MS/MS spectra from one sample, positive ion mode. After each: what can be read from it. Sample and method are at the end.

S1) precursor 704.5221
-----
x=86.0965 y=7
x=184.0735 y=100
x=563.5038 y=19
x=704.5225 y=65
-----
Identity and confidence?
The ion is C38H75NO8P+. Class: Glycerophospholipids.
Peaks: 704.5225 = C38H75NO8P+ (precursor); 563.5038 = C36H67O4+; 184.0735 = C5H15NO4P+; 86.0965 = C5H12N+

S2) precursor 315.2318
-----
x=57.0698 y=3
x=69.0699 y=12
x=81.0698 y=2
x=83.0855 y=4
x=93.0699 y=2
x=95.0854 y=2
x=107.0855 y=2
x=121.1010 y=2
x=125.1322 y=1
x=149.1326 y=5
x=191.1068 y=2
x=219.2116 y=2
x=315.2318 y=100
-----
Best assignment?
The ion is C21H31O2+.
Peaks: 315.2318 = C21H31O2+ (precursor); 219.2116 = C16H27+ loss of C5H4O2; 191.1068 = C12H15O2+; 149.1326 = C11H17+; 125.1322 = C9H17+; 121.1010 = C9H13+; 107.0855 = C8H11+; 95.0854 = C7H11+; 93.0699 = C7H9+; 83.0855 = C6H11+; 81.0698 = C6H9+; 69.0699 = C5H9+; 57.0698 = C4H9+

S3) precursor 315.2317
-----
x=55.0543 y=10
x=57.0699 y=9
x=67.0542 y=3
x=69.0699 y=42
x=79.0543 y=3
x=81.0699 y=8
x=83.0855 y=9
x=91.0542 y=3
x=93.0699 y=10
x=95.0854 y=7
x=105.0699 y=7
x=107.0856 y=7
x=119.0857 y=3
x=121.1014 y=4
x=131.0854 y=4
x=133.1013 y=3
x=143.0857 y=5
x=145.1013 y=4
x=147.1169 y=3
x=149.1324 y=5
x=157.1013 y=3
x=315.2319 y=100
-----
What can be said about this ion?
The ion is C21H31O2+.
Peaks: 315.2319 = C21H31O2+ (precursor); 157.1013 = C12H13+; 149.1324 = C11H17+; 147.1169 = C11H15+; 145.1013 = C11H13+; 143.0857 = C11H11+; 133.1013 = C10H13+; 131.0854 = C10H11+; 121.1014 = C9H13+; 119.0857 = C9H11+; 107.0856 = C8H11+; 105.0699 = C8H9+; 95.0854 = C7H11+; 93.0699 = C7H9+; 91.0542 = C7H7+; 83.0855 = C6H11+; 81.0699 = C6H9+; 79.0543 = C6H7+; 69.0699 = C5H9+; 67.0542 = C5H7+; 57.0699 = C4H9+; 55.0543 = C4H7+

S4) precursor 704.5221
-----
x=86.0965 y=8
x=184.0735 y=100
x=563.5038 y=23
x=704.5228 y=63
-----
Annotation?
The ion is C38H75NO8P+. Class: Glycerophospholipids.
Peaks: 704.5228 = C38H75NO8P+ (precursor); 563.5038 = C36H67O4+; 184.0735 = C5H15NO4P+; 86.0965 = C5H12N+

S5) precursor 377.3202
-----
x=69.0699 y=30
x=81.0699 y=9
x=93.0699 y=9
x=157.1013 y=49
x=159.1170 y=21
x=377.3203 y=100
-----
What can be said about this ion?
Ion formula probably C28H41+.
Peaks: 377.3203 = C28H41+ (precursor); 159.1170 = C12H15+; 157.1013 = C12H13+; 93.0699 = C7H9+; 81.0699 = C6H9+; 69.0699 = C5H9+

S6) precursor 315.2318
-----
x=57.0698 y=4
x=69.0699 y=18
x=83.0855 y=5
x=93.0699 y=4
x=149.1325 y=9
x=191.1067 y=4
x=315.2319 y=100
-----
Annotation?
The ion is C21H31O2+.
Peaks: 315.2319 = C21H31O2+ (precursor); 191.1067 = C12H15O2+; 149.1325 = C11H17+; 93.0699 = C7H9+; 83.0855 = C6H11+; 69.0699 = C5H9+; 57.0698 = C4H9+

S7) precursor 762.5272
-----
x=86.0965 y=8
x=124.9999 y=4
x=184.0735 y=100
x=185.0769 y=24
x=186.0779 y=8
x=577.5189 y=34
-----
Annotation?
PS 34:1, C40H76NO10P, [M+H]+; phosphatidylserine by its class-specific fragments. Only the total of carbons and double bonds is known.
Peaks: 577.5189 = C37H69O4+

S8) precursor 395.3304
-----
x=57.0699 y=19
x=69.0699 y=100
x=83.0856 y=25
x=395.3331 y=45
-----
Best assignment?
The ion is C28H43O+. Class: Steroids and steroid derivatives.
Peaks: 395.3331 = C28H43O+ (precursor); 83.0856 = C6H11+; 69.0699 = C5H9+; 57.0699 = C4H9+
Structure candidates for C28H46O3 [M+H-2H2O]+, most likely first: 30% Cerevisterol, CC(C)C(C)C=CC(C)C1CCC2C3=CC(O)C4(O)CC(O)CCC4(C)C3CCC21C; 4% ergosta-7,22-dien-2beta,3alpha,9alpha-triol, CC(C)C(C)C=CC(C)C1CCC2C3=CCC4CC(O)C(O)CC4(C)C3(O)CCC21C; 66% something else

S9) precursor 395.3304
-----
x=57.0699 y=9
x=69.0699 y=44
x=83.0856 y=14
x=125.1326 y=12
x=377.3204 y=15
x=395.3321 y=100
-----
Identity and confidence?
The ion is C28H43O+. Class: Steroids and steroid derivatives.
Peaks: 395.3321 = C28H43O+ (precursor); 377.3204 = C28H41+ loss of H2O; 125.1326 = C9H17+; 83.0856 = C6H11+; 69.0699 = C5H9+; 57.0699 = C4H9+

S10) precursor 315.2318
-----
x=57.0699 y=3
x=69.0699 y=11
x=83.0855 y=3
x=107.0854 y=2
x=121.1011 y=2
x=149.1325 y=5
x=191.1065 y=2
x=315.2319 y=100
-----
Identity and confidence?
The ion is C21H31O2+.
Peaks: 315.2319 = C21H31O2+ (precursor); 191.1065 = C12H15O2+; 149.1325 = C11H17+; 121.1011 = C9H13+; 107.0854 = C8H11+; 83.0855 = C6H11+; 69.0699 = C5H9+; 57.0699 = C4H9+

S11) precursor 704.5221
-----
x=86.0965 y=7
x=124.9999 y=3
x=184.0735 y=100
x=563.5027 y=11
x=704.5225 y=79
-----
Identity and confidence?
The ion is C38H75NO8P+. Class: Glycerophospholipids.
Peaks: 704.5225 = C38H75NO8P+ (precursor); 563.5027 = C36H67O4+; 184.0735 = C5H15NO4P+; 86.0965 = C5H12N+

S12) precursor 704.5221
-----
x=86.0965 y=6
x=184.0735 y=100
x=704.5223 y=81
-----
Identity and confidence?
Lipid PC 30:1 (C38H74NO8P, [M+H]+); chains and positions are not fixed.
Peaks: 704.5223 = C38H75NO8P+ (precursor); 184.0735 = C5H15NO4P+; 86.0965 = C5H12N+

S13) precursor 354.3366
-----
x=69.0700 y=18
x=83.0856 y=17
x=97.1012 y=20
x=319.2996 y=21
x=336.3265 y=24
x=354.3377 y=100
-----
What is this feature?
The ion is C22H44NO2+.
Peaks: 354.3377 = C22H44NO2+ (precursor); 336.3265 = C22H42NO+ loss of H2O; 319.2996 = C22H39O+ loss of H2O + NH3; 97.1012 = C7H13+; 83.0856 = C6H11+; 69.0700 = C5H9+

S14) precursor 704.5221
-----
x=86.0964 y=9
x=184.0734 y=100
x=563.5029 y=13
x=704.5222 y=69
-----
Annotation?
The ion is C38H75NO8P+. Class: Glycerophospholipids.
Peaks: 704.5222 = C38H75NO8P+ (precursor); 563.5029 = C36H67O4+; 184.0734 = C5H15NO4P+; 86.0964 = C5H12N+

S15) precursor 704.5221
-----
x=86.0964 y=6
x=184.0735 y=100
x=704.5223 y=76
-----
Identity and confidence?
Ion C38H75NO8P+, likely [M+H]+ of C38H74NO8P; structure open. Class: Glycerophospholipids.
Peaks: 704.5223 = C38H75NO8P+ (precursor); 184.0735 = C5H15NO4P+; 86.0964 = C5H12N+

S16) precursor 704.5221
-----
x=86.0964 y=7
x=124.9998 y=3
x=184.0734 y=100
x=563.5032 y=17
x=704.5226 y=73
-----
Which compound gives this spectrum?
The ion is C38H75NO8P+. Class: Glycerophospholipids.
Peaks: 704.5226 = C38H75NO8P+ (precursor); 563.5032 = C36H67O4+; 184.0734 = C5H15NO4P+; 86.0964 = C5H12N+

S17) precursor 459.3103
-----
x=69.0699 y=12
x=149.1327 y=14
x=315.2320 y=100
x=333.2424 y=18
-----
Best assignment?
Ion C28H43O5+, likely [M+H]+ of C28H42O5; structure open.
Peaks: 333.2424 = C21H33O3+; 315.2320 = C21H31O2+; 149.1327 = C11H17+; 69.0699 = C5H9+
Structure candidates for C28H42O5 [M+H]+, most likely first: 39% Chaxine B, CC(C)C(C)C=CC(C)C1CCC2C(=CC(=O)OC3(C)CCC(O)CC3=O)C(=O)CCC21C; 11% CC(C)C(C)C=CC(C)C1CCC2C(=CC(=O)OC3CCC(C)(O)C(=O)C3)C(=O)CCC21C; 50% something else

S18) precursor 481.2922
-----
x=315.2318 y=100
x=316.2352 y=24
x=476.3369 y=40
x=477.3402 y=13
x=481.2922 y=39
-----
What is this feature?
The ion is C28H42NaO5+. This ion alone may not settle the call.
Peaks: 481.2922 = C28H42NaO5+ (precursor); 315.2318 = C21H31O2+

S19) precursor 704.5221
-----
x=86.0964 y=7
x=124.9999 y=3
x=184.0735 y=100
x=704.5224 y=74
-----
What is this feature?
Ion C38H75NO8P+, likely [M+H]+ of C38H74NO8P; structure open. Class: Glycerophospholipids.
Peaks: 704.5224 = C38H75NO8P+ (precursor); 184.0735 = C5H15NO4P+; 86.0964 = C5H12N+

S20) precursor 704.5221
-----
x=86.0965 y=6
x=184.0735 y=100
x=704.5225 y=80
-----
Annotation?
Ion C38H75NO8P+, likely [M+H]+ of C38H74NO8P; structure open. Class: Glycerophospholipids.
Peaks: 704.5225 = C38H75NO8P+ (precursor); 184.0735 = C5H15NO4P+; 86.0965 = C5H12N+
